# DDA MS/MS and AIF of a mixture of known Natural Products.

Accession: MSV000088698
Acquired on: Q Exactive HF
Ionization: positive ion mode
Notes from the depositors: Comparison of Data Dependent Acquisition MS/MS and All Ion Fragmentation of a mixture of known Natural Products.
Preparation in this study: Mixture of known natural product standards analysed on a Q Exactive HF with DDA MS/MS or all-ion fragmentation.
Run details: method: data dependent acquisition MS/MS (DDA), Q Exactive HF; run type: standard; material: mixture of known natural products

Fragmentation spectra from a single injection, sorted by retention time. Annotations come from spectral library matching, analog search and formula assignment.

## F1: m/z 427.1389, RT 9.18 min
151.0754 9 C9H11O2+
179.0703 15 C10H11O3+
181.0497 100 C9H9O4+
203.0705 91 C12H11O3+
207.0653 13 C11H11O4+
218.8083 12
218.8345 15
245.0813 33 C14H13O4+
291.3487 6
353.1390 10 C21H21O5+ (loss of C2H2O3)
365.1375 15
381.1338 12 C22H21O6+ (loss of CH2O2)
ID: Composition C23H23O8+; not identified further.

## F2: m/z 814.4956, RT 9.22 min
81.0705 5 C6H9+
83.0497 25 C5H7O+
88.0763 7 C4H10NO+
95.0861 18
98.0971 5 C6H12N+
109.0652 100 C7H9O+
113.0964 5 C7H13O+
116.0711 5 C5H10NO2+
156.1020 5 C8H14NO2+
174.1127 42 C8H16NO3+
257.1752 6 C14H25O4+
ID: Level 3: related to the [M+H]+ ion of Turimycin H-5, COC1C(O)CC(=O)OC(C)CC=CC=CC(O)C(C)CC(CC=O)C1OC1OC(C)C(OC2CC(C)(O)C(OC(=O)CC(C)C)C(C)O2)C(N(C)C)C1O, with +C2H4 (+28.0313 Da). Ion C42H72NO14+, neutral C42H71NO14. Treat the relationship as a lead only.

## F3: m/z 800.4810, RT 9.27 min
71.0862 5 C5H11+
83.0497 23 C5H7O+
88.0764 9 C4H10NO+
98.0967 5 C6H12N+
99.0810 6 C6H11O+
109.0652 100 C7H9O+
110.0682 4
116.0711 5 C5H10NO2+
156.1018 5 C8H14NO2+
174.1127 32 C8H16NO3+
243.1595 5 C13H23O4+
303.3155 8
447.4876 4
ID: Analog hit: Turimycin H-5 | COC1C(O)CC(=O)OC(C)CC=CC=CC(O)C(C)CC(CC=O)C1OC1OC(C)C(OC2CC(C)(O)C(OC(=O)CC(C)C)C(C)O2)C(N(C)C)C1O | [M+H]+ | delta +14.0157 | +CH2. Ion C41H70NO14+, neutral C41H69NO14. Suggests one more CH2 (methylated form or homolog). The formula is firmer than the structure.

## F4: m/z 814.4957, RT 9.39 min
81.0704 3 C6H9+
83.0497 25 C5H7O+
88.0760 5 C4H10NO+
95.0860 17
98.0967 5 C6H12N+
109.0651 100 C7H9O+
113.0963 5 C7H13O+
116.0706 3 C5H10NO2+
132.1028 3 C6H14NO2+
156.1023 4 C8H14NO2+
174.1127 43 C8H16NO3+
257.1740 5
303.3160 4
ID: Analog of Turimycin H-5 (COC1C(O)CC(=O)OC(C)CC=CC=CC(O)C(C)CC(CC=O)C1OC1OC(C)C(OC2CC(C)(O)C(OC(=O)CC(C)C)C(C)O2)C(N(C)C)C1O); mass difference +28.0313, +C2H4. Ion C42H72NO14+, neutral C42H71NO14. The formula is firmer than the structure.

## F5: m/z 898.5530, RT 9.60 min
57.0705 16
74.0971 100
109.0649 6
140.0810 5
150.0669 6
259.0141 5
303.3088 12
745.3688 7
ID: No annotation.

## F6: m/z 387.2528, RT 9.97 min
81.0705 13 C6H9+
93.0704 10 C7H9+
95.0860 14 C7H11+
105.0703 9 C8H9+
107.0859 21 C8H11+
109.1015 9 C8H13+
119.0857 8 C9H11+
121.1014 15 C9H13+
131.0856 8 C10H11+
133.1013 11 C10H13+
135.1169 14 C10H15+
145.1012 12 C11H13+
147.1168 19 C11H15+
149.1325 9 C11H17+
159.1169 14 C12H15+
161.0964 6 C11H13O+
161.1325 20 C12H17+
171.1169 5 C13H15+
173.1325 9 C13H17+
175.1482 5 C13H19+
187.1483 6 C14H19+
199.1479 5 C15H19+
215.1794 5 C16H23+
255.2107 28 C19H27+
333.2213 7 C24H29O+ (loss of 3 H2O)
351.2318 29 C24H31O2+ (loss of 2 H2O)
369.2422 21 C24H33O3+ (loss of H2O)
387.2528 100 C24H35O4+ precursor
ID: Bufalin, C24H34O4, [M+H]+, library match (level 2). SMILES CC12CCC(O)CC1CCC1C2CCC2(C)C(c3ccc(=O)oc3)CCC12O. Compound class: Steroids and steroid derivatives.

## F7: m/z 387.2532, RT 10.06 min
79.0549 4 C6H7+
81.0705 13 C6H9+
93.0704 10 C7H9+
95.0860 12 C7H11+
105.0703 10 C8H9+
107.0859 19 C8H11+
109.1016 9 C8H13+
119.0858 8 C9H11+
121.1014 13 C9H13+
131.0858 7 C10H11+
133.1013 10 C10H13+
135.1169 12 C10H15+
145.1013 11 C11H13+
147.1169 18 C11H15+
149.1325 9 C11H17+
159.1169 13 C12H15+
161.0965 5 C11H13O+
161.1325 16 C12H17+
173.1326 8 C13H17+
185.1327 5 C14H17+
199.1482 5 C15H19+
201.1636 5 C15H21+
243.1380 6 C16H19O2+
255.2108 26 C19H27+
333.2215 6 C24H29O+ (loss of 3 H2O)
351.2319 28 C24H31O2+ (loss of 2 H2O)
369.2425 20 C24H33O3+ (loss of H2O)
387.2530 100 C24H35O4+ precursor
ID: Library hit: Bufalin; C24H34O4; [M+H]+; C12CCC3C(CCC4(C)C(c5ccc(=O)oc5)CCC34O)C1(C)CCC(O)C2. Class: Steroids and steroid derivatives.

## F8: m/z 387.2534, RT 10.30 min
79.0548 4 C6H7+
81.0703 6 C6H9+
93.0703 6 C7H9+
95.0861 7 C7H11+
105.0702 100 C8H9+
107.0860 10 C8H11+
109.1016 6 C8H13+
119.0857 5 C9H11+
121.1011 5 C9H13+
131.0861 5 C10H11+
133.1015 5 C10H13+
135.1174 7 C10H15+
143.0854 3
145.1012 7 C11H13+
147.1165 11 C11H15+
149.1322 5 C11H17+
159.1167 8 C12H15+
161.1325 8 C12H17+
173.1332 5 C13H17+
187.1489 4
199.1482 3
201.1643 4
219.1581 6
255.2103 15 C19H27+
269.1531 4
351.2326 16 C24H31O2+ (loss of 2 H2O)
369.2423 13 C24H33O3+ (loss of H2O)
387.2531 61 C24H35O4+ precursor
ID: Composition C24H35O4+; not identified further.
Structure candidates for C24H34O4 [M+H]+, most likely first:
Bufalin, CC12CCC(O)CC1CCC1C2CCC2(C)C(c3ccc(=O)oc3)CCC12O: 27%
CC1C=C(CCCCCCC#CCCCCCCC2=CC(C)OC2=O)C(=O)O1: 4%
something else: 69%
